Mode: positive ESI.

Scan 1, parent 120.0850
51.0266 3
65.0450 4
77.0427 100 C3H9S+ (loss of C2H5N)
78.0411 5
80.0541 7
89.0412 5 C4H9S+ (loss of CH5N)
91.0600 32
92.0603 17
93.0637 5
102.0539 4
103.0579 36 C5H11S+ (loss of NH3)
104.0605 10
117.0582 3
118.0689 12
-> Composition C5H14NS+; not identified further. Confidence 0.95. Retention time: 67 s.

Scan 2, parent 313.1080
211.8818 6
240.0914 9
265.0863 6 C17H13O3+ (loss of CH4O2)
266.0926 71 C17H14O3+•
267.1005 73 C17H15O3+ (loss of CH2O2)
268.1022 17
294.0939 6
295.0960 100 C18H15O4+ (loss of H2O)
296.0960 27
313.1080 7 precursor
-> Composition C18H17O5+; not identified further. Confidence 0.96. Retention time: 346 s.

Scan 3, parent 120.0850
65.0428 4
66.0463 3
77.0427 100 C3H9S+ (loss of C2H5N)
78.0329 4
78.0487 9
91.0599 35
92.0630 10
93.0588 5
102.0502 5
103.0588 35
118.0681 7
-> Composition C5H14NS+; not identified further. Confidence 0.95. Retention time: 65 s.

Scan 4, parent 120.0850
77.0426 100 C3H9S+ (loss of C2H5N)
78.0471 13
91.0577 40 C4H11S+ (loss of CH3N)
92.0597 6
102.0517 6
103.0580 36 C5H11S+ (loss of NH3)
104.0589 7
118.0688 10
120.0867 6
-> Composition C5H14NS+; not identified further. Confidence 0.95. Retention time: 66 s.

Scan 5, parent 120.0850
51.0239 4
77.0425 100 C3H9S+ (loss of C2H5N)
78.0417 10
91.0588 59
93.0601 6
94.0658 6
102.0493 10
103.0582 51 C5H11S+ (loss of NH3)
104.0607 8
118.0677 10
120.0861 13
-> Composition C5H14NS+; not identified further. Confidence 0.95. Retention time: 63 s.

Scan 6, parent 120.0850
51.0251 3
65.0442 4
76.0187 4
77.0427 100 C3H9S+ (loss of C2H5N)
78.0393 7
80.0535 4
90.0459 4
91.0581 47 C4H11S+ (loss of CH3N)
94.0641 6
102.0505 4
103.0591 54
104.0629 5
118.0672 7
-> Composition C5H14NS+; not identified further. Confidence 0.95. Retention time: 62 s.

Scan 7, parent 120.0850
77.0420 100 C3H9S+ (loss of C2H5N)
78.0476 10
80.0528 7
91.0581 45 C4H11S+ (loss of CH3N)
92.0610 13
93.0500 4
93.0747 4
102.0543 4
103.0590 34
118.0676 8
-> Composition C5H14NS+; not identified further. Confidence 0.95. Retention time: 67 s.

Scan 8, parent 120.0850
77.0425 100 C3H9S+ (loss of C2H5N)
90.0513 4
91.0581 49 C4H11S+ (loss of CH3N)
92.0624 11
93.0649 5
102.0520 9
103.0587 40
104.0519 5 C4H10NS+ (loss of CH4)
118.0724 4
-> Composition C5H14NS+; not identified further. Confidence 0.95. Retention time: 65 s.
